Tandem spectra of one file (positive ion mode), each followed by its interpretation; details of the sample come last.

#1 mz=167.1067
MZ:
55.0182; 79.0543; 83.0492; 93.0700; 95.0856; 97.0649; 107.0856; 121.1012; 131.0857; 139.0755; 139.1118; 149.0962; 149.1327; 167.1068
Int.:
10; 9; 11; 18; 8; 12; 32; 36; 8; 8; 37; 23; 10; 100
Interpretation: Composition C10H15O2+; not identified further. Estimated probability 1.00. RT = 17.0 min.
Peak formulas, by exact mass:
  55.0182: C3H3O+
  79.0543: C6H7+ (C4H8O2 lost)
  83.0492: C5H7O+ (C5H8O lost)
  93.0700: C7H9+ (C3H6O2 lost)
  95.0856: C7H11+ (C3H4O2 lost)
  97.0649: C6H9O+ (C4H6O lost)
  107.0856: C8H11+ (C2H4O2 lost)
  121.1012: C9H13+ (CH2O2 lost)
  131.0857: C10H11+ (2 H2O lost)
  139.0755: C8H11O2+ (C2H4 lost)
  139.1118: C9H15O+ (CO lost)
  149.0962: C10H13O+ (H2O lost)
  167.1068: precursor

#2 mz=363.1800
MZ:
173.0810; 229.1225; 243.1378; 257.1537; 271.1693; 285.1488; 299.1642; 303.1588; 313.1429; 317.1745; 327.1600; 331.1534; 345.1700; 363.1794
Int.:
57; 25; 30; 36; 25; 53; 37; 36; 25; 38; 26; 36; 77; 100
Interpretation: C20H27O6+; most likely C20H26O6 as [M+H]+. No structure assigned. Estimated probability 0.83. RT = 17.0 min.
Peak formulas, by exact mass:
  173.0810: C8H13O4+
  229.1225: C15H17O2+
  243.1378: C16H19O2+
  257.1537: C17H21O2+
  271.1693: C18H23O2+ (C2H4O4 lost)
  285.1488: C18H21O3+ (C2H6O3 lost)
  299.1642: C19H23O3+ (CH2O2 + H2O lost)
  303.1588: C18H23O4+ (C2H4O2 lost)
  313.1429: C19H21O4+ (CH6O2 lost)
  317.1745: C19H25O4+ (CH2O2 lost)
  327.1600: C20H23O4+ (2 H2O lost)
  331.1534: C19H23O5+ (CH4O lost)
  345.1700: C20H25O5+ (H2O lost)
  363.1794: precursor

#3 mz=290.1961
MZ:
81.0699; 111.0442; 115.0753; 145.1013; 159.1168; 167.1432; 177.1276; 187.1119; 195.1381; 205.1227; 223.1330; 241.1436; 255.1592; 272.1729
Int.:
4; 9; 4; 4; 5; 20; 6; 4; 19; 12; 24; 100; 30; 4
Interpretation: C14H28NO5+; most likely C14H24O5 as [M+NH4]+. No structure assigned. Estimated probability 0.98. RT = 17.0 min.
Peak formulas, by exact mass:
  81.0699: C6H9+
  111.0442: C6H7O2+
  159.1168: C12H15+
  167.1432: C11H19O+
  177.1276: C12H17O+
  187.1119: C13H15O+
  195.1381: C12H19O2+ (C2H9NO3 lost)
  205.1227: C13H17O2+ (CH11NO3 lost)
  223.1330: C13H19O3+ (CH9NO2 lost)
  241.1436: C13H21O4+ (CH7NO lost)
  255.1592: C14H23O4+ (H2O + NH3 lost)

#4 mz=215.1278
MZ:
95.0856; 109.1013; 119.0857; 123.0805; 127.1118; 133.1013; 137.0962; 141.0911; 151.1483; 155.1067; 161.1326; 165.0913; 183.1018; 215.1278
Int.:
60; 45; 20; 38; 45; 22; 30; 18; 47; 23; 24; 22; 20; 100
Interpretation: Composition C11H19O4+; not identified further. Estimated probability 1.00. RT = 17.0 min.
Peak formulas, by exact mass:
  95.0856: C7H11+
  109.1013: C8H13+
  119.0857: C9H11+ (C2H8O4 lost)
  123.0805: C8H11O+ (C3H8O3 lost)
  127.1118: C8H15O+ (C3H4O3 lost)
  133.1013: C10H13+ (CH6O4 lost)
  137.0962: C9H13O+ (C2H6O3 lost)
  141.0911: C8H13O2+ (C3H6O2 lost)
  155.1067: C9H15O2+ (C2H4O2 lost)
  165.0913: C10H13O2+ (CH6O2 lost)
  183.1018: C10H15O3+ (CH4O lost)
  215.1278: precursor

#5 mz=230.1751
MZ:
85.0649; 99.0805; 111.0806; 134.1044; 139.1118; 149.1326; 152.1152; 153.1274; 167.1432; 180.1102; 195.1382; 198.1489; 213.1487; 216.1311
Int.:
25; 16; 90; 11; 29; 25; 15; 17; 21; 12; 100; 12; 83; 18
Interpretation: C12H24NO3+; most likely C12H20O3 as [M+NH4]+. No structure assigned. Estimated probability 0.99. RT = 17.0 min.
Peak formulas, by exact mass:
  85.0649: C5H9O+
  99.0805: C6H11O+
  111.0806: C7H11O+
  139.1118: C9H15O+ (C3H9NO2 lost)
  149.1326: C11H17+ (CH7NO3 lost)
  153.1274: C10H17O+ (C2H7NO2 lost)
  167.1432: C11H19O+ (CH5NO2 lost)
  195.1382: C12H19O2+ (H2O + NH3 lost)
  198.1489: C11H20NO2+ (CH4O lost)
  213.1487: C12H21O3+ (NH3 lost)

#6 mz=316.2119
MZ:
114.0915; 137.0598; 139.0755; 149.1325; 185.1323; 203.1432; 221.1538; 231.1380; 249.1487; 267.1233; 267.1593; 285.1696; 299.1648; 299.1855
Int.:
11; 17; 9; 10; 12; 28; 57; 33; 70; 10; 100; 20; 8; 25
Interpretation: Composition C16H30NO5+; not identified further. Estimated probability 1.00. RT = 17.0 min.
Peak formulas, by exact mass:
  137.0598: C8H9O2+
  139.0755: C8H11O2+
  149.1325: C11H17+
  185.1323: C14H17+
  203.1432: C14H19O+
  221.1538: C14H21O2+ (C2H9NO3 lost)
  231.1380: C15H19O2+ (CH11NO3 lost)
  249.1487: C15H21O3+ (CH9NO2 lost)
  267.1593: C15H23O4+ (CH7NO lost)
  285.1696: C15H25O5+ (CH5N lost)
  299.1855: C16H27O5+ (NH3 lost)

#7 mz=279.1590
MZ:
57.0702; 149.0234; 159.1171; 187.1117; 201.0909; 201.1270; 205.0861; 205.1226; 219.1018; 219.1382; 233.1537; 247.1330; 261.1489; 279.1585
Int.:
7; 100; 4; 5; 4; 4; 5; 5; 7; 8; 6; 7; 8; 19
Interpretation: Composition C16H23O4+; not identified further. Likely class: Benzene and substituted derivatives. Estimated probability 1.00. RT = 17.0 min.
Peak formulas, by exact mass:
  57.0702: C4H9+
  149.0234: C8H5O3+
  187.1117: C13H15O+ (C3H8O3 lost)
  201.0909: C13H13O2+ (C3H10O2 lost)
  201.1270: C14H17O+ (C2H6O3 lost)
  205.0861: C12H13O3+ (C4H10O lost)
  205.1226: C13H17O2+ (C3H6O2 lost)
  219.1018: C13H15O3+ (C3H8O lost)
  219.1382: C14H19O2+ (C2H4O2 lost)
  233.1537: C15H21O2+ (CH2O2 lost)
  247.1330: C15H19O3+ (CH4O lost)
  261.1489: C16H21O3+ (H2O lost)
  279.1585: precursor

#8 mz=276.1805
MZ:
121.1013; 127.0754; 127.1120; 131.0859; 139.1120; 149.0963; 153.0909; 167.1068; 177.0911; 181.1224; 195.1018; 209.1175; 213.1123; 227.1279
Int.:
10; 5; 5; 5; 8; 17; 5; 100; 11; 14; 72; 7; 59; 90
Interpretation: Composition C13H26NO5+; not identified further. Estimated probability 1.00. RT = 17.0 min.
Peak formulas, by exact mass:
  121.1013: C9H13+
  127.0754: C7H11O2+
  127.1120: C8H15O+
  131.0859: C10H11+
  139.1120: C9H15O+
  149.0963: C10H13O+
  167.1068: C10H15O2+
  177.0911: C11H13O2+ (C2H13NO3 lost)
  181.1224: C11H17O2+ (C2H9NO3 lost)
  195.1018: C11H15O3+ (C2H11NO2 lost)
  209.1175: C12H17O3+ (CH9NO2 lost)
  213.1123: C11H17O4+ (C2H9NO lost)
  227.1279: C12H19O4+ (CH7NO lost)

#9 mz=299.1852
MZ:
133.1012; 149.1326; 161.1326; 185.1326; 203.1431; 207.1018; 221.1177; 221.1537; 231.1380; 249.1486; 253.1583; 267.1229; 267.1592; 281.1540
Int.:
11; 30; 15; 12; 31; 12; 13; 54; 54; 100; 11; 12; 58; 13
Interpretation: Composition C16H27O5+; not identified further. Estimated probability 1.00. RT = 17.0 min.
Peak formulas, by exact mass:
  133.1012: C10H13+
  149.1326: C11H17+
  161.1326: C12H17+
  185.1326: C14H17+
  203.1431: C14H19O+ (C2H8O4 lost)
  221.1177: C13H17O3+ (C3H10O2 lost)
  221.1537: C14H21O2+ (C2H6O3 lost)
  231.1380: C15H19O2+ (CH8O3 lost)
  249.1486: C15H21O3+ (CH6O2 lost)
  267.1592: C15H23O4+ (CH4O lost)

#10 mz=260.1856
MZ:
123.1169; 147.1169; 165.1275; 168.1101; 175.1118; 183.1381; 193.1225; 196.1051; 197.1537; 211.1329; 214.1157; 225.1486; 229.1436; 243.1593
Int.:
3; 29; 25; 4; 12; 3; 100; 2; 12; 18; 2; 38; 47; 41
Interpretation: Composition C13H26NO4+; not identified further. Estimated probability 1.00. RT = 17.1 min.
Peak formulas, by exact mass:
  147.1169: C11H15+
  165.1275: C11H17O+ (C2H9NO3 lost)
  175.1118: C12H15O+ (CH11NO3 lost)
  193.1225: C12H17O2+ (CH9NO2 lost)
  197.1537: C12H21O2+ (CH5NO2 lost)
  211.1329: C12H19O3+ (CH7NO lost)
  225.1486: C13H21O3+ (H2O + NH3 lost)
  229.1436: C12H21O4+ (CH5N lost)
  243.1593: C13H23O4+ (NH3 lost)

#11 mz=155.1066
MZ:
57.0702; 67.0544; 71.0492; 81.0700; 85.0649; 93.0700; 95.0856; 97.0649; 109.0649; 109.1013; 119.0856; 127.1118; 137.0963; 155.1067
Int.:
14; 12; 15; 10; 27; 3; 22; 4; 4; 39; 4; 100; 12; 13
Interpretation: Composition C9H15O2+; not identified further. Estimated probability 1.00. RT = 17.1 min.
Peak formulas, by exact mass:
  57.0702: C4H9+ (C5H6O2 lost)
  67.0544: C5H7+ (C4H8O2 lost)
  71.0492: C4H7O+ (C5H8O lost)
  81.0700: C6H9+ (C3H6O2 lost)
  85.0649: C5H9O+ (C4H6O lost)
  95.0856: C7H11+ (C2H4O2 lost)
  109.1013: C8H13+ (CH2O2 lost)
  127.1118: C8H15O+ (CO lost)
  137.0963: C9H13O+ (H2O lost)
  155.1067: precursor

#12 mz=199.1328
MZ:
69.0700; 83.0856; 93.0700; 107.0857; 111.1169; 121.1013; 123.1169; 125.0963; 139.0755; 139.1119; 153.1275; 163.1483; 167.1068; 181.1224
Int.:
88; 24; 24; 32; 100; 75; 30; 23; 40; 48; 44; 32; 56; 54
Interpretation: Composition C11H19O3+; not identified further. Estimated probability 1.00. RT = 17.1 min.
Peak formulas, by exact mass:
  69.0700: C5H9+
  83.0856: C6H11+
  93.0700: C7H9+
  107.0857: C8H11+ (C3H8O3 lost)
  111.1169: C8H15+ (C3H4O3 lost)
  121.1013: C9H13+ (C2H6O3 lost)
  123.1169: C9H15+ (C2H4O3 lost)
  125.0963: C8H13O+ (C3H6O2 lost)
  139.0755: C8H11O2+ (C3H8O lost)
  139.1119: C9H15O+ (C2H4O2 lost)
  153.1275: C10H17O+ (CH2O2 lost)
  167.1068: C10H15O2+ (CH4O lost)
  181.1224: C11H17O2+ (H2O lost)

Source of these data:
Source given for the study: environmental samples
Extract: PPL solid-phase extraction
Method: laboratory 24
Material: algae extract 5% in marine DOM
Data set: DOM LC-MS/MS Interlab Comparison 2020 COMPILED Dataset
